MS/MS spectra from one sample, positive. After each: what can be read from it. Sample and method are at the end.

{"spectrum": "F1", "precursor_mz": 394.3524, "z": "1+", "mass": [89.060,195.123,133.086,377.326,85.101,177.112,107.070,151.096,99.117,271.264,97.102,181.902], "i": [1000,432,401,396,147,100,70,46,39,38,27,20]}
C21H48NO5+; most likely C21H44O5 as [M+NH4]+. No structure assigned. Likely class: Organooxygen compounds. (p = 0.94). Elutes at 6.5 min.
Peak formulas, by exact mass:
- 85.101 C6H13+
- 107.070 C4H11O3+
- 151.096 C6H15O4+
- 195.123 C8H19O5+
- 377.326 C21H45O5+ (NH3 lost)
Structure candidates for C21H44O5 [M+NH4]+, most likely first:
- 2-[2-[2-(2-tridecoxyethoxy)ethoxy]ethoxy]ethanol, CCCCCCCCCCCCCOCCOCCOCCOCCO, p=0.13
- 2-[2-[2-(2-tridecan-7-yloxyethoxy)ethoxy]ethoxy]ethanol, CCCCCCC(CCCCCC)OCCOCCOCCOCCO, p=0.06
- CCCCCCCCCCCC(C)OCCOCCOCCOCCO (in silico), p=0.04
- not listed, p=0.77

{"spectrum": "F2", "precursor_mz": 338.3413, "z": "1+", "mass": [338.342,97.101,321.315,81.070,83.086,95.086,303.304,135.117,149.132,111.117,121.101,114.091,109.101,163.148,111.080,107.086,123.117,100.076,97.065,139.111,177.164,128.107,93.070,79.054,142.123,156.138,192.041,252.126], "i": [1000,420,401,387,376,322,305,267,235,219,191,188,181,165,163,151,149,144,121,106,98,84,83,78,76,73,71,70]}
Composition C22H44NO+; not identified further. Likely class: Fatty Acyls. (p = 1.00). Elutes at 6.5 min.
Peak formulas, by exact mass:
- 79.054 C6H7+
- 81.070 C6H9+
- 83.086 C6H11+
- 93.070 C7H9+
- 95.086 C7H11+
- 97.065 C6H9O+
- 97.101 C7H13+
- 100.076 C5H10NO+
- 107.086 C8H11+
- 109.101 C8H13+
- 111.080 C7H11O+
- 111.117 C8H15+
- 114.091 C6H12NO+
- 121.101 C9H13+
- 123.117 C9H15+
- 128.107 C7H14NO+
- 135.117 C10H15+
- 139.111 C9H15O+
- 142.123 C8H16NO+
- 149.132 C11H17+
- 156.138 C9H18NO+
- 163.148 C12H19+
- 177.164 C13H21+
- 303.304 C22H39+ (H2O + NH3 lost)
- 321.315 C22H41O+ (NH3 lost)
- 338.342 C22H44NO+ (precursor)

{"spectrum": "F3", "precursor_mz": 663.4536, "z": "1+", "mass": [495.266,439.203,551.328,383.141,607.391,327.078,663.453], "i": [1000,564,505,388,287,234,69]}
Level 2: Tris(2,4-di-tert-butylphenyl)phosphate | C42H63O4P | [M+H]+ | CC(C)(C)c1ccc(OP(=O)(Oc2ccc(C(C)(C)C)cc2C(C)(C)C)Oc2ccc(C(C)(C)C)cc2C(C)(C)C)c(C(C)(C)C)c1 A positional isomer or stereoisomer could give the same spectrum. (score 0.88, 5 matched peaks). Elutes at 6.6 min.
Peak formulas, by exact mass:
- 383.141 C22H24O4P+
- 439.203 C26H32O4P+
- 495.266 C30H40O4P+
- 551.328 C34H48O4P+
- 607.391 C38H56O4P+ (C4H8 lost)
- 663.453 C42H64O4P+ (precursor)

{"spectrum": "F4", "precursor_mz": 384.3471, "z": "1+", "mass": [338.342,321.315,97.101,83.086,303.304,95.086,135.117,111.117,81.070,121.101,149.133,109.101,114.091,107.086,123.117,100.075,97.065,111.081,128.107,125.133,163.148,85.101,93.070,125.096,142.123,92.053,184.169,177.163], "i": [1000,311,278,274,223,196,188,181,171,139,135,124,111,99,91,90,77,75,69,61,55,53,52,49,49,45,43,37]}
C23H46NO3+; most likely C23H45NO3 as [M+H]+. No structure assigned. (p = 0.98). Elutes at 6.8 min.
Peak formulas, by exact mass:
- 81.070 C6H9+
- 83.086 C6H11+
- 85.101 C6H13+
- 93.070 C7H9+
- 95.086 C7H11+
- 97.065 C6H9O+
- 97.101 C7H13+
- 100.075 C5H10NO+
- 107.086 C8H11+
- 109.101 C8H13+
- 111.081 C7H11O+
- 111.117 C8H15+
- 114.091 C6H12NO+
- 121.101 C9H13+
- 123.117 C9H15+
- 125.096 C8H13O+
- 125.133 C9H17+
- 128.107 C7H14NO+
- 135.117 C10H15+
- 142.123 C8H16NO+
- 149.133 C11H17+
- 163.148 C12H19+
- 184.169 C11H22NO+
- 303.304 C22H39+ (CH7NO3 lost)
- 321.315 C22H41O+ (CH5NO2 lost)
- 338.342 C22H44NO+ (CH2O2 lost)
Structure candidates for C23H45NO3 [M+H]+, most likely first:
- 23-amino-23-oxotricosanoic acid, NC(=O)CCCCCCCCCCCCCCCCCCCCCC(=O)O, p=0.14
- not listed, p=0.86

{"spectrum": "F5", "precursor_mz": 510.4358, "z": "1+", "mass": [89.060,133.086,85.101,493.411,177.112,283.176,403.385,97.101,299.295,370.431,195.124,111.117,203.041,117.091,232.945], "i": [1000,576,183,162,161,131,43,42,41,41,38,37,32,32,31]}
C27H60NO7+; most likely C27H56O7 as [M+NH4]+. No structure assigned. Likely class: Organooxygen compounds. (p = 0.98). Elutes at 6.9 min.
Peak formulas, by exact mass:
- 85.101 C6H13+
- 97.101 C7H13+
- 283.176 C12H27O7+
- 493.411 C27H57O7+ (NH3 lost)
Structure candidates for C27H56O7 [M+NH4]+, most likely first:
- CCCCCCCCCCCCCCCOCCOCCOCCOCCOCCOCCO, p=0.50
- not listed, p=0.50

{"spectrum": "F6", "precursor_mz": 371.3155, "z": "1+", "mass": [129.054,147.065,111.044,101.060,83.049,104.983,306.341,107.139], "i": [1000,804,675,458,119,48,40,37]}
Tentative: Di(2-ethylhexyl) adipate (C22H42O4, [M+H]+), CCCCC(CC)COC(=O)CCCCC(=O)OCC(CC)CCCC, or a close isomer. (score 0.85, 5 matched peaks). Elutes at 7.2 min.
Peak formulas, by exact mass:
- 83.049 C5H7O+
- 101.060 C5H9O2+
- 111.044 C6H7O2+
- 129.054 C6H9O3+
- 147.065 C6H11O4+

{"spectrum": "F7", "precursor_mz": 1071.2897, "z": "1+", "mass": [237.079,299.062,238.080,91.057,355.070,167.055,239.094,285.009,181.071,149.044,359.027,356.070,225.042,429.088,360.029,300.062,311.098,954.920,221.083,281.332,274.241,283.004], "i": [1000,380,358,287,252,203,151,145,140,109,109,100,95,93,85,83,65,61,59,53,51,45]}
Unknown. Elutes at 7.4 min.

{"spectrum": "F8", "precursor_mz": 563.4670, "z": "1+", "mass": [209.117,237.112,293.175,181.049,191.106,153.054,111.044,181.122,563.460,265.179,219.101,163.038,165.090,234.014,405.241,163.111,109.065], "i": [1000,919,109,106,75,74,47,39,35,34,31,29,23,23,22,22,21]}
Composition C35H63O5+; not identified further. (p = 0.98). Elutes at 7.6 min.
Peak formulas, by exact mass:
- 111.044 C6H7O2+
- 153.054 C8H9O3+
- 181.049 C9H9O4+
- 191.106 C12H15O2+
- 209.117 C12H17O3+
- 237.112 C13H17O4+
- 293.175 C17H25O4+
- 563.460 C35H63O5+ (precursor)

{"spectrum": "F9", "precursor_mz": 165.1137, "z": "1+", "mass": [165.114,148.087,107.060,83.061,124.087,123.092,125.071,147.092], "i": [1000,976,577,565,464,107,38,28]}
Composition C8H13N4+; not identified further. (p = 1.00). Elutes at 8.1 min.
Peak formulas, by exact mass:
- 83.061 C4H7N2+ (C4H6N2 lost)
- 107.060 C6H7N2+ (C2H6N2 lost)
- 123.092 C7H11N2+ (CH2N2 lost)
- 124.087 C6H10N3+ (C2H3N lost)
- 148.087 C8H10N3+ (NH3 lost)
- 165.114 C8H13N4+ (precursor)

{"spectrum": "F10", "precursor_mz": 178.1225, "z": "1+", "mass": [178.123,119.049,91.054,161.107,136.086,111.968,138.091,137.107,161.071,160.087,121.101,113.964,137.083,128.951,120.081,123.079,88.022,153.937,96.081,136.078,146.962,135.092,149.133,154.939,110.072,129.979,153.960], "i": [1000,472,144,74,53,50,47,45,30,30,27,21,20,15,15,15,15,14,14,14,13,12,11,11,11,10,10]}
Composition C11H16NO+; not identified further. (p = 0.99). Elutes at 8.1 min.
Peak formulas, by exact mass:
- 91.054 C7H7+ (C4H9NO lost)
- 119.049 C8H7O+ (C3H9N lost)
- 121.101 C9H13+ (C2H3NO lost)
- 138.091 C8H12NO+ (C3H4 lost)
- 178.123 C11H16NO+ (precursor)

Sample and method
Instrument: Q Exactive
Study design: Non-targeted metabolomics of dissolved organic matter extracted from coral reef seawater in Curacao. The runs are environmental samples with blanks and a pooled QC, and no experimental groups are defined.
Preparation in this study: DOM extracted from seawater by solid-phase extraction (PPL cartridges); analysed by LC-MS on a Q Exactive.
Run type: pooled QC
Method: Q Exactive LC-MS
Dataset: DOM - Curacao Coral Reef
